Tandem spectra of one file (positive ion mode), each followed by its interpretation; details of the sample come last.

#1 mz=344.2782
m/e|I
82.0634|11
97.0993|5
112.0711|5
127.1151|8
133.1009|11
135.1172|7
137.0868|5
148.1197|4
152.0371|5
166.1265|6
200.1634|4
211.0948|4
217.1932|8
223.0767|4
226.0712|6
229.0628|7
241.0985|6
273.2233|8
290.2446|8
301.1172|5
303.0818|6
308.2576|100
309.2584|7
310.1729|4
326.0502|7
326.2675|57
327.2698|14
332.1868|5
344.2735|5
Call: Ion formula C19H38NO4+; adduct and structure open. Estimated probability 0.99. It comes off at 3.7 min.
Assigned peaks: 133.1009 = C10H13+; 135.1172 = C10H15+; 200.1634 = C11H22NO2+; 308.2576 = C19H34NO2+ (2 H2O lost); 326.2675 = C19H36NO3+ (H2O lost)

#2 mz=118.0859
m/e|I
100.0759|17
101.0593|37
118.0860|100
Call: Ion formula C5H12NO2+; adduct and structure open. Estimated probability 1.00. It comes off at 0.3 min.
Assigned peaks: 100.0759 = C5H10NO+ (H2O lost); 101.0593 = C5H9O2+ (NH3 lost); 118.0860 = C5H12NO2+ precursor

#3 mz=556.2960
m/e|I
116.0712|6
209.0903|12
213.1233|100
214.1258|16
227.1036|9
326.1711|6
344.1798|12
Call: Ion C25H42N5O9+, likely [M+H]+ of C25H41N5O9; structure open. Estimated probability 0.95. It comes off at 1.9 min.
Assigned peaks: 116.0712 = C5H10NO2+; 209.0903 = C8H11N5O2+•; 213.1233 = C10H17N2O3+; 326.1711 = C15H24N3O5+; 344.1798 = C15H26N3O6+
Candidates for C25H41N5O9 [M+H]+, with the chance of each: CC(=O)NC(C(=O)NC(C(=O)NC(C(=O)N1CCCC1C(=O)N1CCCC1C(=O)O)C(C)C)C(C)O)C(C)O (in silico), p=0.21; not listed, p=0.79

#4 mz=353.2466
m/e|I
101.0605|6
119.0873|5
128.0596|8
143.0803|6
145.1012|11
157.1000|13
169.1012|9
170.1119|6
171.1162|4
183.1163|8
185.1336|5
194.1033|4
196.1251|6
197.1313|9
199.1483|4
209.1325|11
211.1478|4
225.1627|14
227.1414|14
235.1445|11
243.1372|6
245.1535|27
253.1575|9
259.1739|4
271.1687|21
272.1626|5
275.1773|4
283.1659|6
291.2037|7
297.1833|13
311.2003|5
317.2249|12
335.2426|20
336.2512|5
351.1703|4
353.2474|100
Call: Ion formula C24H33O2+; adduct and structure open. Estimated probability 1.00. It comes off at 4.8 min.
Assigned peaks: 145.1012 = C11H13+; 157.1000 = C12H13+; 169.1012 = C13H13+; 171.1162 = C13H15+; 183.1163 = C14H15+; 196.1251 = C15H16+•; 197.1313 = C15H17+; 199.1483 = C15H19+; 209.1325 = C16H17+; 211.1478 = C16H19+; 225.1627 = C17H21+; 227.1414 = C16H19O+; 243.1372 = C16H19O2+; 245.1535 = C16H21O2+; 253.1575 = C18H21O+; 271.1687 = C18H23O2+ (C6H10 lost); 275.1773 = C21H23+ (C3H10O2 lost); 297.1833 = C20H25O2+ (C4H8 lost); 311.2003 = C21H27O2+ (C3H6 lost); 317.2249 = C24H29+ (2 H2O lost); 353.2474 = C24H33O2+ precursor

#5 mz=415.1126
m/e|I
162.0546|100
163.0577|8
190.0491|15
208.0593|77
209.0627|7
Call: Ion formula C20H19N2O8+; adduct and structure open. Estimated probability 0.98. It comes off at 1.8 min.
Assigned peaks: 162.0546 = C9H8NO2+; 190.0491 = C10H8NO3+; 208.0593 = C10H10NO4+

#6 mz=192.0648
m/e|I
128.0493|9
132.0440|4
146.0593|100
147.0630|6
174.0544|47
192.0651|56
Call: Ion formula C10H10NO3+; adduct and structure open. Class: Indoles and derivatives. Estimated probability 1.00. It comes off at 2.2 min.
Assigned peaks: 128.0493 = C9H6N+ (CH2O2 + H2O lost); 132.0440 = C8H6NO+ (C2H4O2 lost); 146.0593 = C9H8NO+ (CH2O2 lost); 174.0544 = C10H8NO2+ (H2O lost); 192.0651 = C10H10NO3+ precursor

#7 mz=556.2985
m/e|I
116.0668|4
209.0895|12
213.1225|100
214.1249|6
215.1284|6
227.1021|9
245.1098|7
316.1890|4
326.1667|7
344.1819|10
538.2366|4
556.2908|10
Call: Ion C25H42N5O9+, likely [M+H]+ of C25H41N5O9; structure open. Estimated probability 0.90. It comes off at 2.5 min.
Assigned peaks: 213.1225 = C10H17N2O3+; 227.1021 = C10H15N2O4+; 316.1890 = C19H26NO3+; 326.1667 = C10H24N5O7+; 556.2908 = C25H42N5O9+ precursor
Candidates for C25H41N5O9 [M+H]+, with the chance of each: CC(=O)NC(C(=O)NC(C(=O)NC(C(=O)N1CCCC1C(=O)N1CCCC1C(=O)O)C(C)C)C(C)O)C(C)O (in silico), p=0.21; not listed, p=0.79

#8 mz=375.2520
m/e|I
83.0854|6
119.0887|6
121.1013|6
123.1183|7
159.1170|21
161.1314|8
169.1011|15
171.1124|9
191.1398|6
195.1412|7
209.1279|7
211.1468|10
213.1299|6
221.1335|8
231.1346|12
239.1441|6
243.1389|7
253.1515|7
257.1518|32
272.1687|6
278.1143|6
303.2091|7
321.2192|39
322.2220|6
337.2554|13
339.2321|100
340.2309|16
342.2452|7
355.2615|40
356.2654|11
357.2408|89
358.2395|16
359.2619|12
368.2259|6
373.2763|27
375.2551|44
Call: Ion formula C23H35O4+; adduct and structure open. Estimated probability 1.00. It comes off at 4.3 min.
Assigned peaks: 83.0854 = C6H11+; 121.1013 = C9H13+; 159.1170 = C12H15+; 161.1314 = C12H17+; 169.1011 = C13H13+; 211.1468 = C16H19+; 257.1518 = C17H21O2+; 303.2091 = C23H27+ (H8O4 lost); 321.2192 = C23H29O+ (3 H2O lost); 339.2321 = C23H31O2+ (2 H2O lost); 357.2408 = C23H33O3+ (H2O lost); 375.2551 = C23H35O4+ precursor
Candidates for C23H34O4 [M+H]+, with the chance of each: Digitoxigenin, CC12CCC(O)CC1CCC1C2CCC2(C)C(C3=CC(=O)OC3)CCC12O, p=0.05; CC12CCC(O)CC1CCC1C2CC(O)C2(C)C(C3=CC(=O)OC3)CCC12, p=0.04; CC12CCC(O)CC1CCC1(O)C2CCC2(C)C(C3=CC(=O)OC3)CCC21, p=0.04; CC(CC(=O)O)C1CCC2C3C(=O)CC4CC(=O)CCC4(C)C3CCC12C, p=0.04; Calcitroate, C=C1C(=CC=C2CCCC3(C)C2CCC3C(C)CC(=O)O)CC(O)CC1O, p=0.04; not listed, p=0.79

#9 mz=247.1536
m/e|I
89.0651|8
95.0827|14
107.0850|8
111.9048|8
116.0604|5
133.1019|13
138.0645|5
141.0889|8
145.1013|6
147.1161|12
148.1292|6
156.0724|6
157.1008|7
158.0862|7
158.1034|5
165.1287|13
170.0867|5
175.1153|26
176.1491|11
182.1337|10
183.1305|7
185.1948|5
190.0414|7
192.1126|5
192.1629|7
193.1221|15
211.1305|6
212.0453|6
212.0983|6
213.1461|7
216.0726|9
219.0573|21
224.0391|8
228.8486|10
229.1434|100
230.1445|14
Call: Ion formula C12H23O5+; adduct and structure open. Estimated probability 0.95. It comes off at 3.0 min.
Assigned peaks: 107.0850 = C8H11+; 145.1013 = C11H13+; 147.1161 = C11H15+; 157.1008 = C12H13+ (H10O5 lost); 193.1221 = C12H17O2+ (3 H2O lost); 229.1434 = C12H21O4+ (H2O lost)

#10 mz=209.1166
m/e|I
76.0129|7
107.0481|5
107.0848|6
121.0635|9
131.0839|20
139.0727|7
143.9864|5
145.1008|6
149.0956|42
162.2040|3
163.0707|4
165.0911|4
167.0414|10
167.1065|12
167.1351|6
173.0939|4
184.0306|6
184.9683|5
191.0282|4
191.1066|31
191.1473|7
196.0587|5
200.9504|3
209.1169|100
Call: Ion formula C12H17O3+; adduct and structure open. Estimated probability 0.99. It comes off at 2.3 min.
Assigned peaks: 107.0481 = C7H7O+; 107.0848 = C8H11+; 121.0635 = C8H9O+ (C4H8O2 lost); 145.1008 = C11H13+ (CH2O2 + H2O lost); 149.0956 = C10H13O+ (C2H4O2 lost); 165.0911 = C10H13O2+ (C2H4O lost); 167.1065 = C10H15O2+ (C2H2O lost); 191.1066 = C12H15O2+ (H2O lost); 209.1169 = C12H17O3+ precursor

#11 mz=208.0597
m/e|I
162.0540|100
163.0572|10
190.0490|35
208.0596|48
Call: Ion formula C10H10NO4+; adduct and structure open. Estimated probability 1.00. It comes off at 1.8 min.
Assigned peaks: 162.0540 = C9H8NO2+ (CH2O2 lost); 190.0490 = C10H8NO3+ (H2O lost); 208.0596 = C10H10NO4+ precursor

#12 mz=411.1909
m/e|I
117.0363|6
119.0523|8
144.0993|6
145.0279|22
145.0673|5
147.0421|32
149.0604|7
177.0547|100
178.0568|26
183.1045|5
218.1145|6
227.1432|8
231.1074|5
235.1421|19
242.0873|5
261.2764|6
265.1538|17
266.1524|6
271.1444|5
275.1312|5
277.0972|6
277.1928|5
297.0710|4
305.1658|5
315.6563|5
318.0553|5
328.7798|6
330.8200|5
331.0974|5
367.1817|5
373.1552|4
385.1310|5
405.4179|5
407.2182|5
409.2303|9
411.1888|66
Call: Ion C23H27N2O5+, likely [M+H]+ of C23H26N2O5; structure open. Estimated probability 0.94. It comes off at 3.5 min.
Assigned peaks: 145.0279 = C9H5O2+; 177.0547 = C10H9O3+; 227.1432 = C16H19O+; 265.1538 = C14H21N2O3+; 266.1524 = C18H20NO+; 271.1444 = C16H19N2O2+; 277.0972 = C17H13N2O2+; 411.1888 = C23H27N2O5+ precursor
Candidates for C23H26N2O5 [M+H]+, with the chance of each: COc1cc(C=CC(=O)NCCCCNC(=O)C=Cc2ccc(O)cc2)ccc1O, p=0.38; Coumaroyl feruloylputrescine, COc1cc(C=CC(=O)N(CCCCN)C(=O)C=Cc2ccc(O)cc2)ccc1O, p=0.05; not listed, p=0.57

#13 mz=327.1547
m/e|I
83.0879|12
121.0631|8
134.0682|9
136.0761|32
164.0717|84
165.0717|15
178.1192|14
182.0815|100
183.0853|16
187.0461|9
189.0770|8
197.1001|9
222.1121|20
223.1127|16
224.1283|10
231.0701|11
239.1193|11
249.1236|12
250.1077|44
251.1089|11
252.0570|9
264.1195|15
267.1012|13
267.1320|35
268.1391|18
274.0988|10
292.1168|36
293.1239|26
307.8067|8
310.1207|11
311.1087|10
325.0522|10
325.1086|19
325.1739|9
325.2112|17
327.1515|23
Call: Ion formula C15H23N2O6+; adduct and structure open. Estimated probability 0.99. It comes off at 2.5 min.
Assigned peaks: 136.0761 = C8H10NO+; 182.0815 = C9H12NO3+; 222.1121 = C12H16NO3+; 224.1283 = C12H18NO3+; 249.1236 = C13H17N2O3+ (C2H6O3 lost); 250.1077 = C13H16NO4+ (C2H7NO2 lost); 267.1320 = C13H19N2O4+ (C2H4O2 lost); 292.1168 = C15H18NO5+ (H2O + NH3 lost); 293.1239 = C15H19NO5+•; 327.1515 = C15H23N2O6+ precursor

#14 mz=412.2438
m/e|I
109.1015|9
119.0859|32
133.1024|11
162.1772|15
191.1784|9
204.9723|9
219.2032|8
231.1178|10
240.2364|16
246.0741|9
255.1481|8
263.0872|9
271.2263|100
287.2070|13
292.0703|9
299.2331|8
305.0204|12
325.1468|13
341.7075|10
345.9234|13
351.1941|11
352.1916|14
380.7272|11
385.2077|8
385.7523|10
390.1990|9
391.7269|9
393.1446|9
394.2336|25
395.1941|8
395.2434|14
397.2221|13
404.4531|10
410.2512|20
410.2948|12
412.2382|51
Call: Fragments are those of a lysophosphatidylethanolamine. Mass fits LPE 13:0, C18H38NO7P, as [M+H]+. It comes off at 5.7 min.
Assigned peaks: 109.1015 = C8H13+; 119.0859 = C9H11+; 191.1784 = C14H23+; 246.0741 = C6H17NO7P+; 271.2263 = C16H31O3+; 394.2336 = C18H37NO6P+ (H2O lost)

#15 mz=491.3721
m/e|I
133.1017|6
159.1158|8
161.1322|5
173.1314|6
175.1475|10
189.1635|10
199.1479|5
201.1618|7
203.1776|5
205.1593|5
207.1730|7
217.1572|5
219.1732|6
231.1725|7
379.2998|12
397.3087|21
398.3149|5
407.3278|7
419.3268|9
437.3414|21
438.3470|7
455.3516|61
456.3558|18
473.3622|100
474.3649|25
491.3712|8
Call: Ion formula C30H51O5+; adduct and structure open. Estimated probability 1.00. It comes off at 5.4 min.
Assigned peaks: 133.1017 = C10H13+; 159.1158 = C12H15+; 161.1322 = C12H17+; 173.1314 = C13H17+; 175.1475 = C13H19+; 189.1635 = C14H21+; 199.1479 = C15H19+; 207.1730 = C14H23O+; 217.1572 = C15H21O+; 219.1732 = C15H23O+; 231.1725 = C16H23O+; 379.2998 = C27H39O+; 397.3087 = C27H41O2+ (C3H10O3 lost); 407.3278 = C29H43O+ (CH8O4 lost); 437.3414 = C30H45O2+ (3 H2O lost); 455.3516 = C30H47O3+ (2 H2O lost); 473.3622 = C30H49O4+ (H2O lost); 491.3712 = C30H51O5+ precursor

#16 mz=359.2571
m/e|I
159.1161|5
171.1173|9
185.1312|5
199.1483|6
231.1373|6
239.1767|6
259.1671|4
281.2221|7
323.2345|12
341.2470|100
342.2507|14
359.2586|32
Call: Ion formula C23H35O3+; adduct and structure open. Estimated probability 1.00. It comes off at 4.8 min.
Assigned peaks: 159.1161 = C12H15+; 171.1173 = C13H15+; 185.1312 = C14H17+; 199.1483 = C15H19+; 231.1373 = C15H19O2+; 323.2345 = C23H31O+ (2 H2O lost); 341.2470 = C23H33O2+ (H2O lost); 359.2586 = C23H35O3+ precursor

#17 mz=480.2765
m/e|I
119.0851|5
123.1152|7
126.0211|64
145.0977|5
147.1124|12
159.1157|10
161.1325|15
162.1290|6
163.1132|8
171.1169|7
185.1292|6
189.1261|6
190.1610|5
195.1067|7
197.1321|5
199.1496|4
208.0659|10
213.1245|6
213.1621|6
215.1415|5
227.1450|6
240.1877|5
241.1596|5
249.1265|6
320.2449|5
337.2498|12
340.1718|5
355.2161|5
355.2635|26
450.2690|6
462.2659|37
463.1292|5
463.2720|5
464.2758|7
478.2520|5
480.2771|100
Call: Ion formula C26H42NO5S+; adduct and structure open. Class: Steroids and steroid derivatives. Estimated probability 1.00. It comes off at 3.7 min.
Assigned peaks: 119.0851 = C9H11+; 126.0211 = C2H8NO3S+; 159.1157 = C12H15+; 161.1325 = C12H17+; 171.1169 = C13H15+; 189.1261 = C13H17O+; 190.1610 = C10H24NS+; 195.1067 = C11H17NS+•; 197.1321 = C15H17+; 215.1415 = C15H19O+; 227.1450 = C13H23OS+; 249.1265 = C18H17O+; 355.2635 = C24H35O2+; 462.2659 = C26H40NO4S+ (H2O lost); 480.2771 = C26H42NO5S+ precursor

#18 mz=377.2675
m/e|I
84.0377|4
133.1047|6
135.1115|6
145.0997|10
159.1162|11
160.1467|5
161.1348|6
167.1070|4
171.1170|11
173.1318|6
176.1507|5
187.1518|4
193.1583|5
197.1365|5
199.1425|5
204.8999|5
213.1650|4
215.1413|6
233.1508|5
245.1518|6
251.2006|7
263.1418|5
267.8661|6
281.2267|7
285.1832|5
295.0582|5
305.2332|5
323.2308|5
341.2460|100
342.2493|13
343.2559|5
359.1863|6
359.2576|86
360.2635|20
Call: Ion formula C23H37O4+; adduct and structure open. Estimated probability 0.99. It comes off at 4.2 min.
Assigned peaks: 159.1162 = C12H15+; 167.1070 = C10H15O2+; 171.1170 = C13H15+; 173.1318 = C13H17+; 193.1583 = C13H21O+; 245.1518 = C16H21O2+; 251.2006 = C16H27O2+; 281.2267 = C21H29+ (C2H8O4 lost); 341.2460 = C23H33O2+ (2 H2O lost); 359.2576 = C23H35O3+ (H2O lost)

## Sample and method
Organism: Mus musculus
Instrument: Bruker impact HD (Q-TOF)
Time: embryonic day 17.5
Material: feces
Data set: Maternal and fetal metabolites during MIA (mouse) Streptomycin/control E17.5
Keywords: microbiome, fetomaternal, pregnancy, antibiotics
